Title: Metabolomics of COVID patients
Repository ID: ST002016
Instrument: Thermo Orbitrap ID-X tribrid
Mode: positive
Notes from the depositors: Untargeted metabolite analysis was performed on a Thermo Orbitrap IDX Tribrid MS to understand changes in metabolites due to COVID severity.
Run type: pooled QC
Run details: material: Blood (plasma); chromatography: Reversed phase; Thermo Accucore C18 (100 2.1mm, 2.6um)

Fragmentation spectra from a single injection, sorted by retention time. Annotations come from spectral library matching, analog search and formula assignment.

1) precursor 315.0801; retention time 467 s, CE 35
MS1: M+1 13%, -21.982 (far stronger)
{"peakList": [[72.0810, 2, "C4H10N+"], [90.8862, 1], [99.0918, 1], [124.0371, 1], [138.0524, 1, "C5H9NNaO2+ (loss of C5H7NO6)"], [147.1699, 1], [154.0112, 2, "C4H5NNaO4+ (loss of C6H11NO4)"], [156.0271, 1, "C4H7NNaO4+ (loss of C6H9NO4)"], [164.8985, 1], [167.0239, 1], [182.0424, 14, "C6H9NNaO4+ (loss of C4H7NO4)"], [183.0977, 1], [208.0278, 1], [211.0571, 1], [229.0668, 1], [239.0638, 2, "C8H12N2NaO5+ (loss of C2H4O3)"], [255.0461, 1], [257.0746, 7, "C8H14N2NaO6+ (loss of C2H2O2)"], [315.0804, 100, "precursor"]]}
-> Level 2: EDTA | C10H16N2O8 | [M+Na]+ | O=C(O)CN(CCN(CC(=O)O)CC(=O)O)CC(=O)O

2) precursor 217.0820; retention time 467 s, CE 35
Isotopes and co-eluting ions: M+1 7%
{"peakList": [[56.0496, 48, "C3H6N+ (loss of C5H7NO5)"], [56.9649, 3], [58.0653, 7, "C3H8N+ (loss of C5H5NO5)"], [58.9951, 4], [70.0652, 5, "C4H8N+ (loss of C4H5NO5)"], [74.0602, 3], [85.0285, 7, "C4H5O2+ (loss of C4H8N2O3)"], [86.0602, 10, "C4H8NO+ (loss of C4H5NO4)"], [99.0918, 4], [102.0550, 100, "C4H8NO2+ (loss of C4H5NO3)"], [114.0550, 3], [129.0659, 6, "C5H9N2O2+ (loss of C3H4O3)"], [130.0501, 7, "C5H8NO3+ (loss of C3H5NO2)"], [130.0738, 2], [132.0658, 3], [143.0815, 16, "C6H11N2O2+ (loss of C2H2O3)"], [145.0970, 2], [171.0764, 3], [189.0869, 34, "C7H13N2O4+ (loss of CO)"], [217.0820, 9, "precursor"]]}
-> Composition C8H13N2O5+; not identified further. (p = 1.00)

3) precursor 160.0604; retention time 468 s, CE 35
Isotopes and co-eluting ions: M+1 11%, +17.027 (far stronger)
{"peakList": [[51.9400, 9], [56.0496, 76, "C3H6N+ (loss of C3H4O4)"], [58.0288, 4], [60.0445, 30, "C2H6NO+ (loss of C4H4O3)"], [70.0654, 4], [74.0601, 48, "C3H8NO+ (loss of C3H2O3)"], [83.9297, 4], [86.0601, 100, "C4H8NO+ (loss of C2H2O3)"], [88.0393, 27, "C3H6NO2+ (loss of C3H4O2)"], [96.9378, 4], [100.0757, 4], [101.0472, 4], [102.0549, 17, "C4H8NO2+ (loss of C2H2O2)"], [104.0706, 4], [114.0549, 34, "C5H8NO2+ (loss of CH2O2)"], [117.0572, 7], [118.0651, 21], [128.0707, 4], [130.0647, 8], [132.0655, 89, "C5H10NO3+ (loss of CO)"], [132.9592, 3], [160.0603, 15, "precursor"]]}
-> Composition C6H10NO4+; not identified further. May be an in-source fragment. (p = 1.00)

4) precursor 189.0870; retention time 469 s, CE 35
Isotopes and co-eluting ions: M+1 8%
{"peakList": [[56.0496, 47, "C3H6N+ (loss of C4H7NO4)"], [58.0652, 56, "C3H8N+ (loss of C4H5NO4)"], [70.0652, 21, "C4H8N+ (loss of C3H5NO4)"], [72.0446, 2], [74.0601, 2], [84.9598, 2], [86.0600, 4, "C4H8NO+ (loss of C3H5NO3)"], [88.0757, 5, "C4H10NO+ (loss of C3H3NO3)"], [90.0550, 7, "C3H8NO2+ (loss of C4H5NO2)"], [102.0550, 45, "C4H8NO2+ (loss of C3H5NO2)"], [116.0706, 100, "C5H10NO2+ (loss of C2H3NO2)"], [130.0498, 3], [132.0654, 3], [145.0971, 5, "C6H13N2O2+ (loss of CO2)"], [160.0606, 4, "C6H10NO4+ (loss of CH3N)"], [173.0921, 6]]}
-> Composition C7H13N2O4+; not identified further. Likely class: Carboxylic acids and derivatives. (p = 0.98)

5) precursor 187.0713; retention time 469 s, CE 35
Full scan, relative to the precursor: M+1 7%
{"peakList": [[56.0496, 10, "C3H6N+ (loss of C4H5NO4)"], [70.0652, 13, "C4H8N+ (loss of C3H3NO4)"], [81.0699, 1], [82.0527, 1], [83.0605, 11, "C4H7N2+ (loss of C3H4O4)"], [84.0683, 4], [85.0761, 4, "C4H9N2+ (loss of C3H2O4)"], [88.0217, 2], [88.0394, 1], [95.0605, 1], [95.0855, 1], [97.0761, 34, "C5H9N2+ (loss of C2H2O4)"], [102.0550, 6, "C4H8NO2+ (loss of C3H3NO2)"], [106.9436, 2], [108.9592, 2], [113.0711, 2, "C5H9N2O+ (loss of C2H2O3)"], [123.0805, 1], [129.0658, 1], [130.0500, 8, "C5H8NO3+ (loss of C2H3NO)"], [131.0815, 2, "C5H11N2O2+ (loss of C2O2)"], [142.0737, 12], [187.0714, 100, "precursor"]]}
-> Composition C7H11N2O4+; not identified further. Likely class: Carboxylic acids and derivatives. (p = 0.99)

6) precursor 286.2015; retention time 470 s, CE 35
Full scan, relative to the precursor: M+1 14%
{"peakList": [[60.0808, 6, "C3H10N+"], [85.0284, 100, "C4H5O2+"], [86.0318, 36], [97.1012, 2], [228.1311, 8]]}
-> [M+H]+ of CAR 8:1, C15H27NO4 (rule-based lipid annotation).

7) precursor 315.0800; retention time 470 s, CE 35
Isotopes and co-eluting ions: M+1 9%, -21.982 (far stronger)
{"peakList": [[72.0808, 2, "C4H10N+"], [115.1231, 2], [126.0225, 1], [132.0655, 1], [136.0375, 1], [138.0525, 2, "C5H9NNaO2+ (loss of C5H7NO6)"], [142.0009, 1], [142.0349, 1], [154.0107, 2, "C4H5NNaO4+ (loss of C6H11NO4)"], [156.0270, 1, "C4H7NNaO4+ (loss of C6H9NO4)"], [171.0501, 1], [182.0423, 14, "C6H9NNaO4+ (loss of C4H7NO4)"], [183.0978, 2], [202.8956, 1], [208.0285, 2], [237.2377, 1], [255.9950, 1], [257.0746, 7, "C8H14N2NaO6+ (loss of C2H2O2)"], [271.0768, 1], [287.0071, 1], [296.0703, 3], [315.0802, 100, "precursor"]]}
-> C10H16N2O8, [M+Na]+: EDTA or an isomer (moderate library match). O=C(O)CN(CCN(CC(=O)O)CC(=O)O)CC(=O)O

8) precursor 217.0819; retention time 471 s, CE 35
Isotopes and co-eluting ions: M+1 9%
{"peakList": [[56.0497, 52, "C3H6N+ (loss of C5H7NO5)"], [56.9650, 4], [58.0654, 7, "C3H8N+ (loss of C5H5NO5)"], [70.0654, 5, "C4H8N+ (loss of C4H5NO5)"], [74.0603, 2], [84.9602, 2], [86.0603, 7, "C4H8NO+ (loss of C4H5NO4)"], [99.0920, 4, "C5H11N2+ (loss of C3H2O5)"], [102.0553, 100, "C4H8NO2+ (loss of C4H5NO3)"], [105.0338, 4], [114.0551, 2], [129.0663, 5, "C5H9N2O2+ (loss of C3H4O3)"], [130.0502, 5, "C5H8NO3+ (loss of C3H5NO2)"], [130.0741, 3], [132.0659, 4, "C5H10NO3+ (loss of C3H3NO2)"], [143.0820, 19, "C6H11N2O2+ (loss of C2H2O3)"], [171.0767, 5, "C7H11N2O3+ (loss of CH2O2)"], [189.0874, 37, "C7H13N2O4+ (loss of CO)"], [217.0826, 11, "precursor"]]}
-> Ion C8H13N2O5+, likely [M+H]+ of C8H12N2O5; structure open. Likely class: Carboxylic acids and derivatives. (p = 0.80).
Structure candidates, most likely first: 2-[4-(carboxymethyl)-3-oxopiperazin-1-yl]acetic acid, O=C(O)CN1CCN(CC(=O)O)C(=O)C1 as [M+H]+: 29% | Ethylenediaminetriacetic acid, O=C(O)CNCCN(CC(=O)O)CC(=O)O as [M+H-H2O]+: 18% | other: 53%

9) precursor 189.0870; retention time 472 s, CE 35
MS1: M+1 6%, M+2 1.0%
{"peakList": [[56.0495, 45, "C3H6N+ (loss of C4H7NO4)"], [56.9649, 2], [58.0652, 50, "C3H8N+ (loss of C4H5NO4)"], [70.0652, 24, "C4H8N+ (loss of C3H5NO4)"], [74.0601, 2], [84.9597, 4], [86.0602, 2], [88.0757, 5, "C4H10NO+ (loss of C3H3NO3)"], [90.0550, 5, "C3H8NO2+ (loss of C4H5NO2)"], [102.0549, 45, "C4H8NO2+ (loss of C3H5NO2)"], [104.0592, 2], [116.0705, 100, "C5H10NO2+ (loss of C2H3NO2)"], [132.0654, 4], [145.0969, 5, "C6H13N2O2+ (loss of CO2)"], [160.0604, 2], [173.0919, 5]]}
-> Composition C7H13N2O4+; not identified further. (p = 0.98) Possibly an in-source product of 8.

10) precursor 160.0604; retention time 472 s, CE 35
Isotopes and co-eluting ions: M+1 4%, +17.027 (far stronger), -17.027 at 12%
{"peakList": [[51.9400, 15], [56.0495, 84, "C3H6N+ (loss of C3H4O4)"], [58.0289, 6, "C2H4NO+ (loss of C4H6O3)"], [60.0445, 30, "C2H6NO+ (loss of C4H4O3)"], [69.9506, 4], [70.0652, 5, "C4H8N+ (loss of C2H2O4)"], [74.0601, 46, "C3H8NO+ (loss of C3H2O3)"], [86.0601, 100, "C4H8NO+ (loss of C2H2O3)"], [88.0393, 33, "C3H6NO2+ (loss of C3H4O2)"], [91.0543, 5], [96.9376, 7], [100.0760, 6], [101.0473, 5], [102.0549, 17, "C4H8NO2+ (loss of C2H2O2)"], [114.0549, 39, "C5H8NO2+ (loss of CH2O2)"], [114.9482, 5], [117.0573, 7], [118.0650, 17], [130.0648, 6], [130.0696, 4], [132.0654, 98, "C5H10NO3+ (loss of CO)"], [160.0605, 11, "precursor"]]}
-> Composition C6H10NO4+; not identified further. Likely class: Carboxylic acids and derivatives. May be an in-source fragment. (p = 1.00)

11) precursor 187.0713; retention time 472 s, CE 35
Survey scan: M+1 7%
{"peakList": [[56.0496, 11, "C3H6N+ (loss of C4H5NO4)"], [60.9381, 1], [70.0652, 14, "C4H8N+ (loss of C3H3NO4)"], [78.9488, 1], [81.0701, 1], [82.0526, 1], [83.0604, 11, "C4H7N2+ (loss of C3H4O4)"], [84.0683, 3], [85.0761, 4, "C4H9N2+ (loss of C3H2O4)"], [88.0216, 2], [95.0605, 1], [95.0857, 1], [97.0761, 36, "C5H9N2+ (loss of C2H2O4)"], [102.0550, 6, "C4H8NO2+ (loss of C3H3NO2)"], [106.9436, 2], [108.9593, 1], [113.0189, 1], [113.0710, 1], [130.0499, 7, "C5H8NO3+ (loss of C2H3NO)"], [131.0815, 2, "C5H11N2O2+ (loss of C2O2)"], [142.0737, 10], [187.0714, 100, "precursor"]]}
-> Composition C7H11N2O4+; not identified further. (p = 0.99)

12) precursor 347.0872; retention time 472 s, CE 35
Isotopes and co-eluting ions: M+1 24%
{"peakList": [[70.0654, 6, "C4H8N+"], [85.0286, 9, "C4H5O2+"], [112.0997, 21], [113.1030, 19], [179.0016, 4], [187.0481, 3], [195.0679, 8], [197.0121, 5], [212.0707, 5, "C13H10NO2+ (loss of C3H5NO5)"], [213.0265, 3], [215.0429, 3], [217.0272, 3], [218.0297, 5, "C7H8NO7+ (loss of C9H7N)"], [222.0551, 100, "C14H8NO2+ (loss of C2H7NO5)"], [223.0627, 6], [251.0577, 94, "C15H9NO3+•"], [258.0297, 4], [259.0326, 20], [297.0509, 7, "C15H9N2O5+ (loss of CH6O2)"], [303.0228, 14], [315.0612, 5, "C15H11N2O6+ (loss of CH4O)"], [347.0871, 17, "precursor"]]}
-> Ion C16H15N2O7+, likely [M+H]+ of C16H14N2O7; structure open. Likely class: Benzene and substituted derivatives. (p = 0.92).
Structure candidates for C16H14N2O7 [M+H]+, most likely first: COC(=O)c1c(C)nc(CO)c(C(=O)O)c1-c1ccccc1[N+](=O)[O-]: 12% | COC(=O)c1c(C)nc(CO)c(C(=O)O)c1-c1cccc([N+](=O)[O-])c1 (in silico): 3% | other: 85%

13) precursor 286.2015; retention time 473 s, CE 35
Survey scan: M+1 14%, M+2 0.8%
{"peakList": [[60.0808, 7, "C3H10N+"], [85.0284, 100, "C4H5O2+"], [86.0317, 34], [97.1012, 2], [227.1277, 2], [228.1311, 7]]}
-> [M+H]+ of CAR 8:1, C15H27NO4 (rule-based lipid annotation).

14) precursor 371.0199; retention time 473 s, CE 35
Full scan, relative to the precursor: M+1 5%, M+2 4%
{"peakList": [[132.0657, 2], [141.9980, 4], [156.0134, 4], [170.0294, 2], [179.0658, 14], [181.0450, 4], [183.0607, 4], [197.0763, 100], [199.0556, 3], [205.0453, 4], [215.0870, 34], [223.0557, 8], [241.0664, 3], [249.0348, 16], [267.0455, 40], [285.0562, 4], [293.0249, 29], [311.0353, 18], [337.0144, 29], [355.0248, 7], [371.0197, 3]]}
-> No confident match or formula.

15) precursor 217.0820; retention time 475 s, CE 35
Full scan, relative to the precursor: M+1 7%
{"peakList": [[56.0496, 48, "C3H6N+ (loss of C5H7NO5)"], [56.9649, 2], [58.0652, 7, "C3H8N+ (loss of C5H5NO5)"], [70.0652, 6, "C4H8N+ (loss of C4H5NO5)"], [74.0602, 4], [77.0387, 3], [86.0601, 7, "C4H8NO+ (loss of C4H5NO4)"], [95.0492, 3], [99.0917, 6, "C5H11N2+ (loss of C3H2O5)"], [102.0550, 100, "C4H8NO2+ (loss of C4H5NO3)"], [105.0335, 38, "C7H5O+ (loss of CH8N2O4)"], [114.0550, 4], [129.0661, 5, "C5H9N2O2+ (loss of C3H4O3)"], [130.0498, 7, "C5H8NO3+ (loss of C3H5NO2)"], [130.0737, 3], [132.0657, 4], [143.0815, 21, "C6H11N2O2+ (loss of C2H2O3)"], [145.0974, 2], [171.0768, 4, "C7H11N2O3+ (loss of CH2O2)"], [189.0871, 35, "C7H13N2O4+ (loss of CO)"], [217.0822, 9, "precursor"]]}
-> Ion C8H13N2O5+, likely [M+H]+ of C8H12N2O5; structure open. (p = 0.78).
Structure candidates, most likely first: 2-[4-(carboxymethyl)-3-oxopiperazin-1-yl]acetic acid, O=C(O)CN1CCN(CC(=O)O)C(=O)C1 as [M+H]+: 29% | Ethylenediaminetriacetic acid, O=C(O)CNCCN(CC(=O)O)CC(=O)O as [M+H-H2O]+: 18% | other: 53%

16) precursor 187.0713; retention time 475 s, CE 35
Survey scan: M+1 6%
{"peakList": [[56.0496, 12, "C3H6N+ (loss of C4H5NO4)"], [58.0289, 1], [67.0544, 1], [70.0652, 12, "C4H8N+ (loss of C3H3NO4)"], [77.9409, 1], [83.0605, 13, "C4H7N2+ (loss of C3H4O4)"], [84.0683, 4], [85.0761, 4, "C4H9N2+ (loss of C3H2O4)"], [88.0217, 2], [95.0604, 2, "C5H7N2+ (loss of C2H4O4)"], [97.0761, 34, "C5H9N2+ (loss of C2H2O4)"], [102.0550, 6, "C4H8NO2+ (loss of C3H3NO2)"], [106.9438, 2], [113.0190, 1], [113.0711, 2, "C5H9N2O+ (loss of C2H2O3)"], [129.0660, 1], [130.0500, 8, "C5H8NO3+ (loss of C2H3NO)"], [131.0816, 3, "C5H11N2O2+ (loss of C2O2)"], [141.0660, 2, "C6H9N2O2+ (loss of CH2O2)"], [142.0737, 11], [143.0820, 1], [187.0714, 100, "precursor"]]}
-> Composition C7H11N2O4+; not identified further. Likely class: Carboxylic acids and derivatives. (p = 0.99)

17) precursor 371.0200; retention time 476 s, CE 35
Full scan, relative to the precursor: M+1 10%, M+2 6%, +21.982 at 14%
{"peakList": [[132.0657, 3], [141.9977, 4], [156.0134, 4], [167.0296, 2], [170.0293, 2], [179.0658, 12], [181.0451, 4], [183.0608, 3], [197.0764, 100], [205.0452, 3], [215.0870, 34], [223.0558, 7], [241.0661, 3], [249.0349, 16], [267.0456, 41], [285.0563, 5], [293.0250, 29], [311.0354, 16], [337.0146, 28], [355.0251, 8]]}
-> No confident match or formula.

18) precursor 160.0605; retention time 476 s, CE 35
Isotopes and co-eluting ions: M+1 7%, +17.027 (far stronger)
{"peakList": [[51.9400, 7], [56.0496, 82, "C3H6N+ (loss of C3H4O4)"], [57.0531, 3], [58.0289, 4], [58.0652, 4], [60.0445, 31, "C2H6NO+ (loss of C4H4O3)"], [70.0653, 5, "C4H8N+ (loss of C2H2O4)"], [74.0601, 55, "C3H8NO+ (loss of C3H2O3)"], [86.0601, 93, "C4H8NO+ (loss of C2H2O3)"], [88.0393, 29, "C3H6NO2+ (loss of C3H4O2)"], [91.0544, 3], [96.9378, 4], [100.0758, 5], [101.0471, 5], [102.0550, 17, "C4H8NO2+ (loss of C2H2O2)"], [104.0706, 4], [114.0549, 36, "C5H8NO2+ (loss of CH2O2)"], [117.0575, 4], [118.0651, 17], [128.0709, 4], [132.0655, 100, "C5H10NO3+ (loss of CO)"], [160.0604, 13, "precursor"]]}
-> Composition C6H10NO4+; not identified further. May be an in-source fragment. (p = 1.00)

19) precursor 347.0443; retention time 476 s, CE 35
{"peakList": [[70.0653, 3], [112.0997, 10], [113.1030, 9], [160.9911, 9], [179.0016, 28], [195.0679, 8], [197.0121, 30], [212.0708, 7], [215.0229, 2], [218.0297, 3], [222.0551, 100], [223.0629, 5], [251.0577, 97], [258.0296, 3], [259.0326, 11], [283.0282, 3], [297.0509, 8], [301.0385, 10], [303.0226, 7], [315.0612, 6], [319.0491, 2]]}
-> Not annotated.

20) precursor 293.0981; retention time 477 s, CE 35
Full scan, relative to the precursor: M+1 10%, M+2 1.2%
{"peakList": [[60.0446, 5, "C2H6NO+"], [74.0603, 13, "C3H8NO+"], [86.0603, 24, "C4H8NO+"], [88.0396, 11, "C3H6NO2+"], [102.0552, 7, "C4H8NO2+ (loss of C6H9NO6)"], [114.0552, 17, "C5H8NO2+ (loss of C5H9NO6)"], [132.0657, 88, "C5H10NO3+ (loss of C5H7NO5)"], [160.0605, 100, "C6H10NO4+ from *CCN(CC(=O)O)CC(=O)O"], [247.0927, 2, "C9H15N2O6+ (loss of CH2O2)"], [293.0982, 5, "precursor"]]}
-> Neutral formula C10H16N2O8 ([M+H]+); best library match EDTA, SMILES O=C(O)CN(CCN(CC(=O)O)CC(=O)O)CC(=O)O.
